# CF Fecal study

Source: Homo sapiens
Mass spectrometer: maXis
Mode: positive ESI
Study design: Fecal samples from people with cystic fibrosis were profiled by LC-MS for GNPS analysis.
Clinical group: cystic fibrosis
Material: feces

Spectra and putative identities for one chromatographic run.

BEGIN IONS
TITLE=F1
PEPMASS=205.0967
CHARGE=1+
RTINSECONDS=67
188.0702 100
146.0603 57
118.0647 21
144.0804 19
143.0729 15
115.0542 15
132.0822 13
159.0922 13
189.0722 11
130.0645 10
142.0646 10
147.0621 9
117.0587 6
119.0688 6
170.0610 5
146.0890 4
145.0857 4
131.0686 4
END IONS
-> [M+H]+ of Tryptophan (C11H12N2O2); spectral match. c12ccccc1c(CC(N)C(=O)O)c[nH]2.
Peaks: 115.0542: C9H7+ (C2H6N2O2 lost); 118.0647: C8H8N+ from *c1c[nH]c2ccccc12; 130.0645: C9H8N+ indolylmethyl (quinolinium); 142.0646: C10H8N+ (CH5NO2 lost); 143.0729: C10H9N+•; 144.0804: C10H10N+ (CH3NO2 lost); 146.0603: C9H8NO+ (C2H5NO lost); 159.0922: C10H11N2+ tryptophan immonium; 170.0610: C11H8NO+ (H2O + NH3 lost); 188.0702: C11H10NO2+ (NH3 lost)

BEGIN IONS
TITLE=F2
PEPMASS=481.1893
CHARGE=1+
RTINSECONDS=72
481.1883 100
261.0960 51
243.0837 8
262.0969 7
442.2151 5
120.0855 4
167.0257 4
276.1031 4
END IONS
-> Ion C18H34NaO13+, likely [M+Na]+ of C18H34O13; structure open.
Peaks: 243.0837: C9H16NaO6+; 481.1883: C18H34NaO13+ precursor

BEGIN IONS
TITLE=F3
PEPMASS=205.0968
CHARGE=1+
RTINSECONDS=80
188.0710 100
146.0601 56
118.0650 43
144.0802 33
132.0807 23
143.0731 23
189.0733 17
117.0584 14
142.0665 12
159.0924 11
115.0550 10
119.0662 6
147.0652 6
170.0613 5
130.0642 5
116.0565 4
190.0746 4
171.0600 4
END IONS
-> Neutral formula C11H12N2O2 ([M+H]+); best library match Tryptophan, SMILES OC(=O)C(N)Cc1c[nH]c2ccccc12. Compound class: Indoles and derivatives.
Peaks: 115.0550: C9H7+ (C2H6N2O2 lost); 117.0584: C8H7N+•; 118.0650: C8H8N+ from *c1c[nH]c2ccccc12; 130.0642: C9H8N+ indolylmethyl (quinolinium); 132.0807: C9H10N+ from *Cc1c[nH]c2ccccc12; 143.0731: C10H9N+•; 144.0802: C10H10N+ (CH3NO2 lost); 146.0601: C9H8NO+ (C2H5NO lost); 159.0924: C10H11N2+ tryptophan immonium; 188.0710: C11H10NO2+ (NH3 lost)

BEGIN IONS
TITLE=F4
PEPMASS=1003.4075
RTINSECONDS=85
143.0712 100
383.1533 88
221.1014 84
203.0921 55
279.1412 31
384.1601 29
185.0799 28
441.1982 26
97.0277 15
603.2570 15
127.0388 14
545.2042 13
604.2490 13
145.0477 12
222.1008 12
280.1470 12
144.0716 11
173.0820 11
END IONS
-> Unassigned.

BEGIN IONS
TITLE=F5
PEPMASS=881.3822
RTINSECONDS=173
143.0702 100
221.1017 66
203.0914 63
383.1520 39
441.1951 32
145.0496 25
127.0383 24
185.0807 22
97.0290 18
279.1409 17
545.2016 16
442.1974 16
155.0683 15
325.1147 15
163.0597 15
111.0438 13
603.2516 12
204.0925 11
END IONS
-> Not annotated.

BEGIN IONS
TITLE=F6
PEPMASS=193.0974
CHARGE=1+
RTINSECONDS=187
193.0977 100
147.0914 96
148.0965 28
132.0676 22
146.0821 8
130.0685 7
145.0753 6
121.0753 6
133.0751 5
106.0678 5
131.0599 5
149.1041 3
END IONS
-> Ion C10H13N2O2+, likely [M+H]+ of C10H12N2O2; structure open.
Peaks: 121.0753: C7H9N2+ (C3H4O2 lost); 131.0599: C8H7N2+ (C2H6O2 lost); 132.0676: C8H8N2+•; 133.0751: C8H9N2+ (C2H4O2 lost); 145.0753: C9H9N2+ (CH4O2 lost); 147.0914: C9H11N2+ (CH2O2 lost); 193.0977: C10H13N2O2+ precursor

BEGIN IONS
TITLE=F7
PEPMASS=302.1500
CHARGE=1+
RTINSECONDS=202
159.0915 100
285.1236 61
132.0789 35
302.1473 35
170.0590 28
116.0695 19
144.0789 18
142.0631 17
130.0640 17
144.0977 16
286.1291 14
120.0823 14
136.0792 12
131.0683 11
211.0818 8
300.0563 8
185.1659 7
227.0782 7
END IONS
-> Level 3: C16H19N3O3 | [M+H]+ | trp-pro or isomer | c1ccc2[nH]cc(CC(N)C(=O)N3CCCC3C(=O)O)c2c1. Compound class: Organic acids and derivatives / Carboxylic acids and derivatives.
Peaks: 159.0915: C10H11N2+; 170.0590: C11H8NO+; 285.1236: C16H17N2O3+ (NH3 lost); 302.1473: C16H20N3O3+ precursor

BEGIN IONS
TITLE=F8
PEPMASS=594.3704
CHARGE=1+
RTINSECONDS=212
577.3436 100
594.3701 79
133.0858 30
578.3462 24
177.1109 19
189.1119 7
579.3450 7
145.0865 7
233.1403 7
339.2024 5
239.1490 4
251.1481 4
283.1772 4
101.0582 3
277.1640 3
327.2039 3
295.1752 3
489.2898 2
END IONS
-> Ion C25H56NO14+, likely [M+NH4]+ of C25H52O14; structure open. Likely class: Glycerolipids.
Peaks: 133.0858: C6H13O3+; 145.0865: C7H13O3+; 177.1109: C8H17O4+; 189.1119: C9H17O4+; 239.1490: C10H23O6+; 251.1481: C11H23O6+; 577.3436: C25H53O14+ (NH3 lost); 594.3701: C25H56NO14+ precursor
Candidates for C25H52O14 [M+NH4]+, with the chance of each: OCCOCCOCCOCCOCCOCCOCC(O)COCCOCCOCCOCCOCCO (in silico), p=0.06; OCCOCCOCCOCCOCCOCCOCCOCC(O)COCCOCCOCCOCCO (in silico), p=0.04; none of these, p=0.90

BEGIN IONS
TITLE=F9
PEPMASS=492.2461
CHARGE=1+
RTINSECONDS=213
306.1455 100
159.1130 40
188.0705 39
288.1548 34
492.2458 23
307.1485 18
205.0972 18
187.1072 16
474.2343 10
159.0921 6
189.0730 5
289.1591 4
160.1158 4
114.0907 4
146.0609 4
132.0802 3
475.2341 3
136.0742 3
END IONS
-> Ion C23H34N5O7+, likely [M+H]+ of C23H33N5O7; structure open.
Peaks: 159.0921: C10H11N2+; 159.1130: C7H15N2O2+; 187.1072: C8H15N2O3+; 188.0705: C11H10NO2+; 205.0972: C11H13N2O2+; 288.1548: C12H22N3O5+; 306.1455: C15H20N3O4+; 474.2343: C23H32N5O6+ (H2O lost); 492.2458: C23H34N5O7+ precursor
Candidates for C23H33N5O7 [M+H]+, with the chance of each: CC(C)C(NC(=O)C(N)CO)C(=O)NC(C(=O)NC(Cc1c[nH]c2ccccc12)C(=O)O)C(C)O (in silico), p=0.18; none of these, p=0.82

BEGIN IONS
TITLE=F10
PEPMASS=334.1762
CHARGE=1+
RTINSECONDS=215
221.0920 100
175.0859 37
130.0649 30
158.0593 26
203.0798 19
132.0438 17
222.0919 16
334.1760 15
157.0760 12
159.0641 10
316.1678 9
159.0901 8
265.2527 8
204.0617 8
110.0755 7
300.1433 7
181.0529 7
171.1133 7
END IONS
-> Ion C17H24N3O4+, likely [M+H]+ of C17H23N3O4; structure open. Likely class: Carboxylic acids and derivatives.
Peaks: 130.0649: C9H8N+; 132.0438: C8H6NO+; 157.0760: C10H9N2+; 158.0593: C10H8NO+; 171.1133: C8H15N2O2+; 175.0859: C10H11N2O+; 203.0798: C11H11N2O2+; 221.0920: C11H13N2O3+; 222.0919: C15H12NO+; 334.1760: C17H24N3O4+ precursor
Candidates for C17H23N3O4 [M+H]+, with the chance of each: CC(C)CC(NC(=O)C(N)CC1C(=O)Nc2ccccc21)C(=O)O, p=0.11; CC(C)CC(N)C(=O)NC(CC1C(=O)Nc2ccccc21)C(=O)O (in silico), p=0.04; none of these, p=0.85

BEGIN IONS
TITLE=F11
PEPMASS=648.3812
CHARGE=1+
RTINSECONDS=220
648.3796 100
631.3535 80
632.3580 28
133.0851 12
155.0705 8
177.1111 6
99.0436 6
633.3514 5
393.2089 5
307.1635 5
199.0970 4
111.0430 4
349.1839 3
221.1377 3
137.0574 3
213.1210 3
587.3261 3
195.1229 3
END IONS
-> Ion C28H58NO15+, likely [M+NH4]+ of C28H54O15; structure open.
Peaks: 99.0436: C5H7O2+; 111.0430: C6H7O2+; 133.0851: C6H13O3+; 155.0705: C8H11O3+; 177.1111: C8H17O4+; 199.0970: C10H15O4+; 349.1839: C16H29O8+; 631.3535: C28H55O15+ (NH3 lost); 648.3796: C28H58NO15+ precursor
Candidates for C28H54O15 [M+NH4]+, with the chance of each: OCCOCCOCCOCCOCCOCCOC1COC2C(OCCOCCOCCOCCOCCO)COC12 (in silico), p=0.08; O=C(O)CCCCC(=O)OCCOCCOCCOCCOCCOCCOCCOCCOCCOCCOCCO, p=0.05; none of these, p=0.87

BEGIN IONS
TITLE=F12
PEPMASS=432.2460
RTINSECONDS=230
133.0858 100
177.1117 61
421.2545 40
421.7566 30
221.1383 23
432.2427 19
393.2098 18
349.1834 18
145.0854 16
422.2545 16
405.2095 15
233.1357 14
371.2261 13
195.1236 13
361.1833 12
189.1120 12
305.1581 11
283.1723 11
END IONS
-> Unknown.

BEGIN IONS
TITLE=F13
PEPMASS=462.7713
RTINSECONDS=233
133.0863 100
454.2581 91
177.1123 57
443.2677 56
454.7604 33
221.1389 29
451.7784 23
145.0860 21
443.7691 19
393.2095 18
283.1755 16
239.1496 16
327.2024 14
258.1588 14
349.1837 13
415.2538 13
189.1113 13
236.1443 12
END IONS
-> No confident match or formula.

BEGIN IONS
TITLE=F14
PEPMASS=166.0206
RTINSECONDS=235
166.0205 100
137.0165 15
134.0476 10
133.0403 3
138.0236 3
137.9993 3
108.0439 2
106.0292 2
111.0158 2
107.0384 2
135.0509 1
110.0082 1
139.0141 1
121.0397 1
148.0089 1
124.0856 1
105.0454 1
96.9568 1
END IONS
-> Unknown.

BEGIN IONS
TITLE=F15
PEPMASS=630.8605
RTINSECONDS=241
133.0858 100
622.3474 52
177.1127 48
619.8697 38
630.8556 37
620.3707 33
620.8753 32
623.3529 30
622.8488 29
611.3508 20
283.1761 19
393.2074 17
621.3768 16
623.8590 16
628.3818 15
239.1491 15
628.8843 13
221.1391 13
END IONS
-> Unknown.

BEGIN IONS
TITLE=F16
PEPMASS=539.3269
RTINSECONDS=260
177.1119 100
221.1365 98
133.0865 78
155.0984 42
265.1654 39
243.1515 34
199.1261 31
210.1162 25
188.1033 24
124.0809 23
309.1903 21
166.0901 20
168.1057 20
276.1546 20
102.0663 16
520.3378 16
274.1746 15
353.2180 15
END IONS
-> No annotation.

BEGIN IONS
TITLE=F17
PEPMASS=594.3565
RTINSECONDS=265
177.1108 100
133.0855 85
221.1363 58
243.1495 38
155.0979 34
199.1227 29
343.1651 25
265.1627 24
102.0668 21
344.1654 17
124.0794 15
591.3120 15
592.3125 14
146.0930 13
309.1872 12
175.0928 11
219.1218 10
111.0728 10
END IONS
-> No annotation.

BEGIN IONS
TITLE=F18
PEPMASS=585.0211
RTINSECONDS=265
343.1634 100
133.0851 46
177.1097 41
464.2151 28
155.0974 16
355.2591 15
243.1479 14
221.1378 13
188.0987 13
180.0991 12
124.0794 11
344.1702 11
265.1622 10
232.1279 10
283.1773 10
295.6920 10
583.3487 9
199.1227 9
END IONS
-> Unknown.

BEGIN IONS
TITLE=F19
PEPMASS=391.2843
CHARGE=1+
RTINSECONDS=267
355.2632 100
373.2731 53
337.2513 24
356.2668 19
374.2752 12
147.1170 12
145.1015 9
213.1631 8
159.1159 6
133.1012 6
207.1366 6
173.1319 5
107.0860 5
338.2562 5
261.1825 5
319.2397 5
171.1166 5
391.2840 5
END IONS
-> Ion formula C24H39O4+; adduct and structure open. Likely class: Steroids and steroid derivatives.
Peaks: 107.0860: C8H11+; 133.1012: C10H13+; 145.1015: C11H13+; 147.1170: C11H15+; 159.1159: C12H15+; 171.1166: C13H15+; 173.1319: C13H17+; 207.1366: C13H19O2+; 213.1631: C16H21+; 319.2397: C24H31+ (H8O4 lost); 337.2513: C24H33O+ (3 H2O lost); 355.2632: C24H35O2+ (2 H2O lost); 373.2731: C24H37O3+ (H2O lost); 391.2840: C24H39O4+ precursor

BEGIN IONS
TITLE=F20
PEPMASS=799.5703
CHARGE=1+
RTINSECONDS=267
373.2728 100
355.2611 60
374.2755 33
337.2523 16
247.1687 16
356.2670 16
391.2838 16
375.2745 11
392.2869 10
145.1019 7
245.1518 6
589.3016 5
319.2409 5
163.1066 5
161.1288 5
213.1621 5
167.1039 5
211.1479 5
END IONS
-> Ion formula C48H79O9+; adduct and structure open. This ion alone may not settle the call.
Peaks: 145.1019: C11H13+; 211.1479: C16H19+; 213.1621: C16H21+; 245.1518: C16H21O2+; 247.1687: C16H23O2+; 319.2409: C24H31+; 337.2523: C24H33O+; 355.2611: C24H35O2+; 373.2728: C24H37O3+; 375.2745: C20H39O6+; 391.2838: C24H39O4+

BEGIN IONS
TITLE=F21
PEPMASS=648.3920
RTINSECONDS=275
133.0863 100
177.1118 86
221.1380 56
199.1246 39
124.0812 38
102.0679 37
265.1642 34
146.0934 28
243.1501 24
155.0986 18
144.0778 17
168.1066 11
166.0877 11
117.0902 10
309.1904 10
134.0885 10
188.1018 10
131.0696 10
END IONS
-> Unknown.

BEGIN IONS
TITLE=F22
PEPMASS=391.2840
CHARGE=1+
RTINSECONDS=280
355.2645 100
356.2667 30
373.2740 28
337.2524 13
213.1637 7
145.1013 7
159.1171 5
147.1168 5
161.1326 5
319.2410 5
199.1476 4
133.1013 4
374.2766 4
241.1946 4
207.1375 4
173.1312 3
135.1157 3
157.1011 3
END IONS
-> Ion formula C24H39O4+; adduct and structure open. Likely class: Steroids and steroid derivatives.
Peaks: 133.1013: C10H13+; 145.1013: C11H13+; 147.1168: C11H15+; 159.1171: C12H15+; 161.1326: C12H17+; 199.1476: C15H19+; 213.1637: C16H21+; 319.2410: C24H31+ (H8O4 lost); 337.2524: C24H33O+ (3 H2O lost); 355.2645: C24H35O2+ (2 H2O lost); 373.2740: C24H37O3+ (H2O lost)

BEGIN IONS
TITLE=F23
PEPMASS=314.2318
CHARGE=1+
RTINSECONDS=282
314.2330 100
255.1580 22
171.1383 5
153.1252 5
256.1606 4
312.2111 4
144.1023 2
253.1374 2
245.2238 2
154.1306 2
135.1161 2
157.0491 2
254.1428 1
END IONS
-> Ion formula C17H32NO4+; adduct and structure open. Likely class: Fatty Acyls.
Peaks: 135.1161: C10H15+; 144.1023: C7H14NO2+; 157.0491: C7H9O4+; 171.1383: C10H19O2+; 255.1580: C14H23O4+ (C3H9N lost); 314.2330: C17H32NO4+ precursor

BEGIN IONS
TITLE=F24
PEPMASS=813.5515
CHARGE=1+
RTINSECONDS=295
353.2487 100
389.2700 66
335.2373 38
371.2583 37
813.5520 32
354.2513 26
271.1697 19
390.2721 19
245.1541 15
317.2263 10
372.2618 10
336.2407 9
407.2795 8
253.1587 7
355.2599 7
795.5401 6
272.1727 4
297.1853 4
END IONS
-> Ion formula C48H77O10+; adduct and structure open. Likely class: Steroids and steroid derivatives.
Peaks: 245.1541: C16H21O2+; 253.1587: C18H21O+; 271.1697: C18H23O2+; 317.2263: C24H29+; 335.2373: C24H31O+; 353.2487: C24H33O2+; 371.2583: C24H35O3+; 389.2700: C24H37O4+; 407.2795: C24H39O5+; 795.5401: C48H75O9+ (H2O lost); 813.5520: C48H77O10+ precursor

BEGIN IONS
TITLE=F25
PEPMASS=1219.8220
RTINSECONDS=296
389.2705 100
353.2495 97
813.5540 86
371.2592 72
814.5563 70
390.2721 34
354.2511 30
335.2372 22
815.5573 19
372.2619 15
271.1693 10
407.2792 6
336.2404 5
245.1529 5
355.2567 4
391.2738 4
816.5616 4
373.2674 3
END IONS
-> Not annotated.

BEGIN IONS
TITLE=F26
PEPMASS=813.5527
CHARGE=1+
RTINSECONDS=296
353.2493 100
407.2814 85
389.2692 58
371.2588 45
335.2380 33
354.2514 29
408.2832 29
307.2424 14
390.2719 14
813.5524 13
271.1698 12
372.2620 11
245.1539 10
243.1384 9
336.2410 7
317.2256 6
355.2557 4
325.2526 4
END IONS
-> Ion formula C48H77O10+; adduct and structure open. Likely class: Steroids and steroid derivatives.
Peaks: 243.1384: C16H19O2+; 245.1539: C16H21O2+; 271.1698: C18H23O2+; 307.2424: C23H31+; 317.2256: C24H29+; 335.2380: C24H31O+; 353.2493: C24H33O2+; 371.2588: C24H35O3+; 389.2692: C24H37O4+; 407.2814: C24H39O5+; 813.5524: C48H77O10+ precursor

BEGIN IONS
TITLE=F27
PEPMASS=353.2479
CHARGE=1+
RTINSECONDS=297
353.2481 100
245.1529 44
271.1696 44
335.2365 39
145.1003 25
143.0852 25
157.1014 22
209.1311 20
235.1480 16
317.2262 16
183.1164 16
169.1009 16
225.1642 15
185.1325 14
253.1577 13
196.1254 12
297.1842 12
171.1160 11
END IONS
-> Ion formula C24H33O2+; adduct and structure open. Likely class: Steroids and steroid derivatives.
Peaks: 143.0852: C11H11+; 145.1003: C11H13+; 157.1014: C12H13+; 169.1009: C13H13+; 171.1160: C13H15+; 183.1164: C14H15+; 185.1325: C14H17+; 196.1254: C15H16+•; 209.1311: C16H17+; 225.1642: C17H21+; 235.1480: C18H19+; 245.1529: C16H21O2+; 253.1577: C18H21O+; 271.1696: C18H23O2+ (C6H10 lost); 297.1842: C20H25O2+ (C4H8 lost); 317.2262: C24H29+ (2 H2O lost); 335.2365: C24H31O+ (H2O lost); 353.2481: C24H33O2+ precursor

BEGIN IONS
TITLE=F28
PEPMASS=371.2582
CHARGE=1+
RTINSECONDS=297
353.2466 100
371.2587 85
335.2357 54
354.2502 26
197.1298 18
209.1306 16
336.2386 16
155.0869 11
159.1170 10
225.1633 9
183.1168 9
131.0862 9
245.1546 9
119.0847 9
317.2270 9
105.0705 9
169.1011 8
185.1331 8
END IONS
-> Ion formula C24H35O3+; adduct and structure open. Likely class: Steroids and steroid derivatives.
Peaks: 105.0705: C8H9+; 119.0847: C9H11+; 131.0862: C10H11+; 159.1170: C12H15+; 169.1011: C13H13+; 183.1168: C14H15+; 185.1331: C14H17+; 209.1306: C16H17+; 225.1633: C17H21+; 245.1546: C16H21O2+; 317.2270: C24H29+ (3 H2O lost); 335.2357: C24H31O+ (2 H2O lost); 353.2466: C24H33O2+ (H2O lost); 371.2587: C24H35O3+ precursor

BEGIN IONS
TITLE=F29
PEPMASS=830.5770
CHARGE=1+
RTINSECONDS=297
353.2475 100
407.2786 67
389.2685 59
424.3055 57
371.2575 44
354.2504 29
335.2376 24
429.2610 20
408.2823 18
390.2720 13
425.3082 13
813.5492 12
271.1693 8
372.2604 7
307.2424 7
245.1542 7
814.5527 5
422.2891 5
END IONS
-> Ion formula C48H80NO10+; adduct and structure open. This ion alone may not settle the call.
Peaks: 245.1542: C16H21O2+; 271.1693: C18H23O2+; 307.2424: C23H31+; 335.2376: C24H31O+; 353.2475: C24H33O2+; 371.2575: C24H35O3+; 389.2685: C24H37O4+; 407.2786: C24H39O5+; 422.2891: C24H40NO5+; 424.3055: C24H42NO5+; 429.2610: C26H37O5+; 813.5492: C48H77O10+ (NH3 lost)
